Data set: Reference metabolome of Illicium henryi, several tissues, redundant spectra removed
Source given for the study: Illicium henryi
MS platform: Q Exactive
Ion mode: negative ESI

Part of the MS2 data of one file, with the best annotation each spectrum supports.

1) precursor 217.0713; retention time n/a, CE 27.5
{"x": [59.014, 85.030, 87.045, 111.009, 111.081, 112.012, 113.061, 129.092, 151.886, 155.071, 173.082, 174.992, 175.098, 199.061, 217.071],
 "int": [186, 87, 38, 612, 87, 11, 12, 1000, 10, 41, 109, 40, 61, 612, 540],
 "assignment": ["C2H3O2-", "C4H5O2-", "", "C5H3O3-", "C7H11O-", "", "", "C7H13O2- (C2O4 lost)", "", "C8H11O3- (CH2O3 lost)", "C8H13O4- (CO2 lost)", "", "", "C9H11O5- (H2O lost)", "precursor"]}
ID: Likely formula C9H14O6 ([M-H]-, ion C9H13O6-). Estimated probability 0.99.
Structure candidates for C9H14O6 [M-H]-, most likely first: 3-(carboxymethyl)-2,2-dimethylpentanedioic acid, CC(C)(C(=O)O)C(CC(=O)O)CC(=O)O (0.29); CCC(C(=O)O)C(CC(=O)O)CC(=O)O (in silico) (0.05); 2,3-dimethylbutane-1,2,3-tricarboxylic acid, CC(C)(C(=O)O)C(C)(CC(=O)O)C(=O)O (0.04); 2-propan-2-ylpropane-1,2,3-tricarboxylic acid, CC(C)C(CC(=O)O)(CC(=O)O)C(=O)O (0.04); 2-propylpropane-1,2,3-tricarboxylic acid, CCCC(CC(=O)O)(CC(=O)O)C(=O)O (0.04); something else (0.54)

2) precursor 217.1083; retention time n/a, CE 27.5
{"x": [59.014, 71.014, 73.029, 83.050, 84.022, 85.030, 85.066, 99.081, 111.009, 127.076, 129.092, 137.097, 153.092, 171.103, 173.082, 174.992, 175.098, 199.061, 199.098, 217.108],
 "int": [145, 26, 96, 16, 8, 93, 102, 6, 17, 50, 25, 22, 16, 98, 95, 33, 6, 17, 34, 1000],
 "assignment": ["C2H3O2-", "C3H3O2-", "C3H5O2-", "C5H7O-", "", "C4H5O2-", "C5H9O-", "C6H11O-", "C5H3O3-", "C7H11O2- (C3H6O3 lost)", "C7H13O2- (C3H4O3 lost)", "C9H13O- (CH4O4 lost)", "C9H13O2- (CH2O2 + H2O lost)", "C9H15O3- (CH2O2 lost)", "C8H13O4- (C2H4O lost)", "", "C8H15O4- (C2H2O lost)", "", "C10H15O4- (H2O lost)", "precursor"]}
ID: Composition C10H17O5-; not identified further. Estimated probability 0.99.

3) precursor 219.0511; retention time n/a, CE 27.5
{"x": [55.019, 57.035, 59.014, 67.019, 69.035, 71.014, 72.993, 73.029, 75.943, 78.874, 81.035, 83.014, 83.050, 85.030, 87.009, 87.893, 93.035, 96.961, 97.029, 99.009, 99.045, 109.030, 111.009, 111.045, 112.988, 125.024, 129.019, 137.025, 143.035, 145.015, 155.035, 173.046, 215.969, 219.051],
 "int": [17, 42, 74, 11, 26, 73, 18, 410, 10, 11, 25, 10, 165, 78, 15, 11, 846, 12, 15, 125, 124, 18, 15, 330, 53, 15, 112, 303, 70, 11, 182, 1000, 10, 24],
 "assignment": ["", "C3H5O-", "C2H3O2-", "", "", "C3H3O2-", "", "C3H5O2-", "", "", "", "", "C5H7O-", "C4H5O2-", "", "", "C6H5O-", "", "", "C4H3O3-", "C5H7O2-", "", "", "C6H7O2-", "C4HO4-", "", "C5H5O4- (C3H6O3 lost)", "C7H5O3- (CH6O4 lost)", "C6H7O4- (C2H4O3 lost)", "", "C7H7O4- (CH2O2 + H2O lost)", "C7H9O5- (CH2O2 lost)", "", "precursor"]}
ID: Composition C8H11O7-; not identified further. Estimated probability 1.00.

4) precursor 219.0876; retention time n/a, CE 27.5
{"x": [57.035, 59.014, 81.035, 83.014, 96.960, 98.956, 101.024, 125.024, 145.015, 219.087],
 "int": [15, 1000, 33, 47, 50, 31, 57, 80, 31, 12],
 "assignment": ["", "C2H3O2-", "", "C4H3O2-", "", "", "C4H5O3-", "C6H5O3- (C3H10O3 lost)", "", "precursor"]}
ID: Likely formula C9H16O6 ([M-H]-, ion C9H15O6-). Estimated probability 0.93.
Structure candidates for C9H16O6 [M-H]-, most likely first: 1,2-O-Isopropylidene-a-d-glucofuranose, CC1(C)OC2OC(C(O)CO)C(O)C2O1 (0.06); CC(O)(CC(=O)O)CC(=O)OCCCO (in silico) (0.04); something else (0.90)

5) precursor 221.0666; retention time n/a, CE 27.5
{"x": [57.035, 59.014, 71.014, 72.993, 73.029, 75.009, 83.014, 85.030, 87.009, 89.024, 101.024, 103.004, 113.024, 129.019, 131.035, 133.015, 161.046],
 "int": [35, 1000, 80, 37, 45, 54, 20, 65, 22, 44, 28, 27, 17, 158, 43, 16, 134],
 "assignment": ["C3H5O-", "C2H3O2-", "C3H3O2-", "", "C3H5O2-", "", "C4H3O2-", "C4H5O2-", "", "C3H5O3-", "C4H5O3-", "", "C5H5O3-", "C5H5O4- (C3H8O3 lost)", "C5H7O4- (C3H6O3 lost)", "", "C6H9O5- (C2H4O2 lost)"]}
ID: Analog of Rhamnose (CC1OC(O)C(O)C(O)C1O); mass difference +58.0055, +C2H2O2. So [M-H]- of C8H14O7. The formula is firmer than the structure.

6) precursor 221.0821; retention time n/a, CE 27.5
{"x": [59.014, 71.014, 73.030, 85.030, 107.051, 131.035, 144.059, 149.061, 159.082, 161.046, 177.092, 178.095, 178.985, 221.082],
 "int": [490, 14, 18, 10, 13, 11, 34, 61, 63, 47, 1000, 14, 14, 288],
 "assignment": ["C2H3O2-", "", "", "", "", "", "", "C9H9O2- (C3H4O2 lost)", "C11H11O- (CH2O3 lost)", "", "C11H13O2- (CO2 lost)", "", "", "precursor"]}
ID: Likely formula C12H14O4 ([M-H]-, ion C12H13O4-). Estimated probability 0.96.

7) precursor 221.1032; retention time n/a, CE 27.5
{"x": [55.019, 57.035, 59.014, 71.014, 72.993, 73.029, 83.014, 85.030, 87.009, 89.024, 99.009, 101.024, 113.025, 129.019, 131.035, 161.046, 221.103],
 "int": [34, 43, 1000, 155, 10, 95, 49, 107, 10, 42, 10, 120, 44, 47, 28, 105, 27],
 "assignment": ["", "C3H5O-", "C2H3O2-", "C3H3O2-", "", "C3H5O2-", "C4H3O2-", "C4H5O2-", "", "C3H5O3-", "", "C4H5O3-", "C5H5O3-", "", "", "C6H9O5- (C3H8O lost)", "precursor"]}
ID: Likely formula C9H18O6 ([M-H]-, ion C9H17O6-). Estimated probability 0.99.
Structure candidates for C9H18O6 [M-H]-, most likely first: 2-(hydroxymethyl)-6-propan-2-yloxyoxane-3,4,5-triol, CC(C)OC1OC(CO)C(O)C(O)C1O (0.24); 2-(hydroxymethyl)-6-propoxyoxane-3,4,5-triol, CCCOC1OC(CO)C(O)C(O)C1O (0.10); something else (0.66)

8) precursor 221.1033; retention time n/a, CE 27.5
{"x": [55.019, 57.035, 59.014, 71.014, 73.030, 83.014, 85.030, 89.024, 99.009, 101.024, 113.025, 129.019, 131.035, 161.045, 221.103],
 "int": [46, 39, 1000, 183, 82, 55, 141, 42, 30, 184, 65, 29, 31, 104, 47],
 "assignment": ["C3H3O-", "", "C2H3O2-", "C3H3O2-", "C3H5O2-", "C4H3O2-", "C4H5O2-", "C3H5O3-", "", "C4H5O3-", "C5H5O3-", "", "", "C6H9O5- (C3H8O lost)", "precursor"]}
ID: Likely formula C9H18O6 ([M-H]-, ion C9H17O6-). Estimated probability 0.99.
Structure candidates for C9H18O6 [M-H]-, most likely first: 2-(hydroxymethyl)-6-propan-2-yloxyoxane-3,4,5-triol, CC(C)OC1OC(CO)C(O)C(O)C1O (0.24); 2-(hydroxymethyl)-6-propoxyoxane-3,4,5-triol, CCCOC1OC(CO)C(O)C(O)C1O (0.10); something else (0.66)

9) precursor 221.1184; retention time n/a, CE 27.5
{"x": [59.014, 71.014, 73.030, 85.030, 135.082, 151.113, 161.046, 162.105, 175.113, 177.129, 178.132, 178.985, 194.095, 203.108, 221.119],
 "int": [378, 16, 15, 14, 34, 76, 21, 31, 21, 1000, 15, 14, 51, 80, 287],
 "assignment": ["C2H3O2-", "", "", "", "", "C10H15O- (C3H2O2 lost)", "", "", "", "C12H17O- (CO2 lost)", "", "", "", "C13H15O2- (H2O lost)", "precursor"]}
ID: Likely formula C13H18O3 ([M-H]-, ion C13H17O3-). Estimated probability 0.96.

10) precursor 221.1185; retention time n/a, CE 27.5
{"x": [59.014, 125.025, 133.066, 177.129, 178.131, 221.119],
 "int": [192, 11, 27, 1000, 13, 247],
 "assignment": ["C2H3O2-", "", "", "C12H17O- (CO2 lost)", "", "precursor"]}
ID: Likely formula C13H18O3 ([M-H]-, ion C13H17O3-). Estimated probability 0.97.

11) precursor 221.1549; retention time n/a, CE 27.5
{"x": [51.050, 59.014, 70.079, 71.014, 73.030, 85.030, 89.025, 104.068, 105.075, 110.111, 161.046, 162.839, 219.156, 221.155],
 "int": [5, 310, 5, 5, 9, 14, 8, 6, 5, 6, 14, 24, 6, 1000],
 "assignment": ["", "C2H3O2-", "", "", "", "C4H5O2-", "", "", "", "", "", "", "", "precursor"]}
ID: Composition C14H21O2-; not identified further. Estimated probability 1.00.

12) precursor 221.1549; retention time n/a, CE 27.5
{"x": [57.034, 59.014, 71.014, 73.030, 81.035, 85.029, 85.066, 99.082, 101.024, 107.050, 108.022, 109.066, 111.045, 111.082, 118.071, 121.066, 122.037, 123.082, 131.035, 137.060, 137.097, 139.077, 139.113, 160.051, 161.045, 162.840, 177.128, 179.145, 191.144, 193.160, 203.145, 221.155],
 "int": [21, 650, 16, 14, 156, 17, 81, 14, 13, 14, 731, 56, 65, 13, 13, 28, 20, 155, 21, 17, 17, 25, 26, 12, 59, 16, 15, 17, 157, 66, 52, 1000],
 "assignment": ["", "C2H3O2-", "", "", "C5H5O-", "", "C5H9O-", "", "", "", "C6H4O2-•", "C7H9O-", "C6H7O2-", "", "", "", "", "C8H11O- (C6H10O lost)", "", "", "", "", "", "", "", "", "", "", "C13H19O- (CH2O lost)", "C13H21O- (CO lost)", "C14H19O- (H2O lost)", "precursor"]}
ID: Composition C14H21O2-; not identified further. Estimated probability 0.99.

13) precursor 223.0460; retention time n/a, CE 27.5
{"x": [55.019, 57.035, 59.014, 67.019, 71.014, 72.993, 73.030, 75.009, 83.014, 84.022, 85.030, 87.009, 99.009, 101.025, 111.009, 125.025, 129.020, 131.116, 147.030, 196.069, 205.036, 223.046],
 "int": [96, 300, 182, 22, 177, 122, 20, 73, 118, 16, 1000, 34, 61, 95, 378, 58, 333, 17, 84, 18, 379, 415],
 "assignment": ["C3H3O-", "C3H5O-", "C2H3O2-", "C4H3O-", "C3H3O2-", "C2HO3-", "C3H5O2-", "C2H3O3-", "C4H3O2-", "", "C4H5O2-", "C3H3O3-", "C4H3O3-", "C4H5O3-", "C5H3O3-", "", "C5H5O4- (C2H6O4 lost)", "", "", "", "C7H9O7- (H2O lost)", "precursor"]}
ID: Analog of Glucoheptonic acid (O=C(O)C(O)C(O)C(O)C(O)C(O)CO); mass difference -2.0157, -H2. That gives C7H12O8 ([M-H]-). Treat the relationship as a lead only.

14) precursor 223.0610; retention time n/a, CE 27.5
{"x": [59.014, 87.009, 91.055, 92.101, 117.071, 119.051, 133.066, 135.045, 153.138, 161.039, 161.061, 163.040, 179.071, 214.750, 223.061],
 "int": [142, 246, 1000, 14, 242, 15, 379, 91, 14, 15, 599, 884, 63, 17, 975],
 "assignment": ["C2H3O2-", "C3H3O3-", "C7H7-", "", "C9H9-", "", "C9H9O- (C2H2O4 lost)", "C8H7O2- (C3H4O3 lost)", "", "", "C10H9O2- (CH2O3 lost)", "C9H7O3- (C2H4O2 lost)", "C10H11O3- (CO2 lost)", "", "precursor"]}
ID: Composition C11H11O5-; not identified further. Estimated probability 1.00.

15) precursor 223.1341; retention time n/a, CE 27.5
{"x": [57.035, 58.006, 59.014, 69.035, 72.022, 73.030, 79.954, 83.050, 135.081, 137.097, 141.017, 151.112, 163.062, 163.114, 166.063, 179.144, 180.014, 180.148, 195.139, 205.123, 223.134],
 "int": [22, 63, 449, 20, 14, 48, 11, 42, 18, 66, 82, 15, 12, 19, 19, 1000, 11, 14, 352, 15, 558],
 "assignment": ["", "", "C2H3O2-", "", "", "C3H5O2-", "", "C5H7O-", "", "C9H13O- (C4H6O2 lost)", "", "", "", "", "", "C12H19O- (CO2 lost)", "", "", "C12H19O2- (CO lost)", "", "precursor"]}
ID: Composition C13H19O3-; not identified further. Estimated probability 1.00.

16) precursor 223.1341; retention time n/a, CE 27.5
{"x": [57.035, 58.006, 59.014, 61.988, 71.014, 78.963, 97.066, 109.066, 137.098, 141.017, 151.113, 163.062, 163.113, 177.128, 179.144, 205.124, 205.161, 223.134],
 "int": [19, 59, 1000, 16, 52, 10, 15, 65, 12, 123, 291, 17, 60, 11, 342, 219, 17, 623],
 "assignment": ["", "", "C2H3O2-", "", "C3H3O2-", "", "", "C7H9O-", "", "", "C10H15O- (C3H4O2 lost)", "", "C11H15O- (C2H4O2 lost)", "", "C12H19O- (CO2 lost)", "C13H17O2- (H2O lost)", "", "precursor"]}
ID: Composition C13H19O3-; not identified further. Estimated probability 1.00.

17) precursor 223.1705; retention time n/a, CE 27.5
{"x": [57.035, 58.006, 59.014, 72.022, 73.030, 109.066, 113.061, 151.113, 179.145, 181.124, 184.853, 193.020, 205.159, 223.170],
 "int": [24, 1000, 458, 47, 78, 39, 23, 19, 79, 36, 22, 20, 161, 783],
 "assignment": ["", "", "C2H3O2-", "", "C3H5O2-", "", "", "", "C12H19O- (C2H4O lost)", "", "", "", "C14H21O- (H2O lost)", "precursor"]}
ID: Composition C14H23O2-; not identified further. Estimated probability 1.00.

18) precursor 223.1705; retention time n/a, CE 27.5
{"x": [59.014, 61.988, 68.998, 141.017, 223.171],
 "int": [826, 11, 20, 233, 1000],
 "assignment": ["C2H3O2-", "", "", "", "precursor"]}
ID: Composition C14H23O2-; not identified further. Class: Fatty Acyls. Estimated probability 0.98.
